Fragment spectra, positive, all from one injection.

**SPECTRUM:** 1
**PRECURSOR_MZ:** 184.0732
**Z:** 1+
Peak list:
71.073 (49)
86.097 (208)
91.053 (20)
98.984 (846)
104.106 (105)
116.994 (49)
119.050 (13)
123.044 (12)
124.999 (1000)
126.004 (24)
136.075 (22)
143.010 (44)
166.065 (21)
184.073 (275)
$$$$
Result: Phosphocholine, C5H15NO4P, [M]+, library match (level 2). SMILES C[N+](C)(C)CCOP(=O)(O)O. Compound class: Organic nitrogen compounds > Organonitrogen compounds. RT 0.3 min.
Fragment ions: 124.999: C2H6O4P+ (loss of C3H9N); 104.106: C5H14NO+ choline; 98.984: H4O4P+ (loss of C5H11N); 86.097: C5H12N+ (loss of H3PO4)

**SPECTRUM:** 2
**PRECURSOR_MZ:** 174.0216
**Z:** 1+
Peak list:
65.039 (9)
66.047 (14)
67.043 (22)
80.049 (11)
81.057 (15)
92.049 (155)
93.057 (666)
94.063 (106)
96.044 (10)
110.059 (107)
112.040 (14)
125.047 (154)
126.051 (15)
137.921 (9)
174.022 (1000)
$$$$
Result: The ion is C6H8NO3S+. RT 0.3 min.
Fragment ions: 174.022: C6H8NO3S+ (precursor); 125.047: C6H7NO2+•; 110.059: C6H8NO+ (loss of O2S); 93.057: C6H7N+•; 92.049: C6H6N+ (loss of H2O3S)

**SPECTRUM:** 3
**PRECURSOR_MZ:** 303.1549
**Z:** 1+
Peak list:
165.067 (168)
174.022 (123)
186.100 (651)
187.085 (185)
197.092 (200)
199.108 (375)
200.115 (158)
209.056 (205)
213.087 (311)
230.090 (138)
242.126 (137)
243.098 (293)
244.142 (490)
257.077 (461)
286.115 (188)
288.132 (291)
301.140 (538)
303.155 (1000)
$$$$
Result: C13H23N2O6+; most likely C13H22N2O6 as [M+H]+. No structure assigned. Class: Carboxylic acids and derivatives. RT 0.3 min.
Ranked candidates for C13H22N2O6 [M+H]+: Palythinol, COC1=C(NC(C)CO)CC(O)(CO)CC1=NCC(=O)O (0.27); COC1=C(NCC(C)O)CC(O)(CO)CC1=NCC(=O)O (0.10); CN=C1CC(O)(CO)CC(NC(C(=O)O)C(C)O)=C1OC (0.10); not listed (0.53)
Fragment ions: 303.155: C13H23N2O6+ (precursor); 288.132: C12H20N2O6+•; 243.098: C10H15N2O5+ (loss of C3H8O); 242.126: C11H18N2O4+•; 213.087: C9H13N2O4+ (loss of C4H10O2); 199.108: C9H15N2O3+; 197.092: C9H13N2O3+

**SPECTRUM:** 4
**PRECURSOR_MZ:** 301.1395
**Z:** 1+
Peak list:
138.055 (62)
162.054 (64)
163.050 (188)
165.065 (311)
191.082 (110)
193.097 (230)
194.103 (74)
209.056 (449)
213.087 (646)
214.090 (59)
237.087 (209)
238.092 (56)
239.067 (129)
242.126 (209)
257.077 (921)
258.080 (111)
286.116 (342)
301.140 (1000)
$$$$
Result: C13H21N2O6+; most likely C13H20N2O6 as [M+H]+. No structure assigned. Class: Carboxylic acids and derivatives. RT 0.4 min.
Fragment ions: 301.140: C13H21N2O6+ (precursor); 286.116: C12H18N2O6+•; 257.077: C10H13N2O6+ (loss of C3H8); 242.126: C11H18N2O4+•; 239.067: C10H11N2O5+ (loss of C3H10O); 237.087: C11H13N2O4+ (loss of C2H8O2); 213.087: C9H13N2O4+ (loss of C4H8O2); 193.097: C10H13N2O2+; 191.082: C10H11N2O2+; 165.065: C8H9N2O2+; 163.050: C8H7N2O2+; 162.054: C9H8NO2+; 138.055: C7H8NO2+

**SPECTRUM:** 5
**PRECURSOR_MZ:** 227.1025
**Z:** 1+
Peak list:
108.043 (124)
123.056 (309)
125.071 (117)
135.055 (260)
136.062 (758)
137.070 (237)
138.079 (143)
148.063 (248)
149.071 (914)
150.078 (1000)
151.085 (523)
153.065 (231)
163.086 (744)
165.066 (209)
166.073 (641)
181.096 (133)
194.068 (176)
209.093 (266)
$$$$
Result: C10H15N2O4+; most likely C10H14N2O4 as [M+H]+. No structure assigned. RT 0.4 min.
Fragment ions: 194.068: C9H10N2O3+•; 181.096: C9H13N2O2+ (loss of CH2O2); 166.073: C8H10N2O2+•; 165.066: C8H9N2O2+ (loss of C2H6O2); 163.086: C9H11N2O+ (loss of CH2O2 + H2O); 153.065: C7H9N2O2+ (loss of C3H6O2); 151.085: C8H11N2O+ (loss of C2H4O3); 150.078: C8H10N2O+•; 149.071: C8H9N2O+ (loss of C2H6O3); 148.063: C8H8N2O+•; 138.079: C7H10N2O+•; 137.070: C7H9N2O+ (loss of C3H6O3); 136.062: C7H8N2O+•; 135.055: C7H7N2O+ (loss of C3H8O3); 125.071: C6H9N2O+; 123.056: C6H7N2O+; 108.043: C6H6NO+

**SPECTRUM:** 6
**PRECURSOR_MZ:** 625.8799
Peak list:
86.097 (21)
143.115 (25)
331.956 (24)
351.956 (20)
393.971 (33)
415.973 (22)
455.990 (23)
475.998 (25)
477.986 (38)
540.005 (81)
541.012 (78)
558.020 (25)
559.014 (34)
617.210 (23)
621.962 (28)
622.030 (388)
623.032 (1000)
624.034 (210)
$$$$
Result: Unknown. RT 4.1 min.

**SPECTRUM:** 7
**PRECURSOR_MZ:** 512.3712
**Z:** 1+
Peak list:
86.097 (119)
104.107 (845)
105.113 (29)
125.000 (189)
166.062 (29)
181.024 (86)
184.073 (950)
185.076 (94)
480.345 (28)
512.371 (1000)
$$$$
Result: The ion is C25H55NO7P+. Class: Glycerophospholipids. RT 7.0 min.
Fragment ions: 512.371: C25H55NO7P+ (precursor); 125.000: C2H6O4P+; 104.107: C5H14NO+

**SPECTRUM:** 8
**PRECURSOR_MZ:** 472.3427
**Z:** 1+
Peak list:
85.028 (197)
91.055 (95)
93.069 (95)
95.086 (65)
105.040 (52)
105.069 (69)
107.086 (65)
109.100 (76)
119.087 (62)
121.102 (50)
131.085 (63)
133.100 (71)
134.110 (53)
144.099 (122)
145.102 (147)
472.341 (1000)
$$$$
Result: The ion is C29H46NO4+. RT 7.1 min.
Fragment ions: 472.341: C29H46NO4+ (precursor); 133.100: C10H13+; 131.085: C10H11+; 109.100: C8H13+; 107.086: C8H11+; 105.069: C8H9+; 93.069: C7H9+; 91.055: C7H7+; 85.028: C4H5O2+

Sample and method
Source given for the study: food metagenome
Acquired on: maXis
Method: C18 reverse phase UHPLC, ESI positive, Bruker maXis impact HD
Material: Mackerel_raw
Data set: GFOP - Food - Beverage - Data set 1
MassIVE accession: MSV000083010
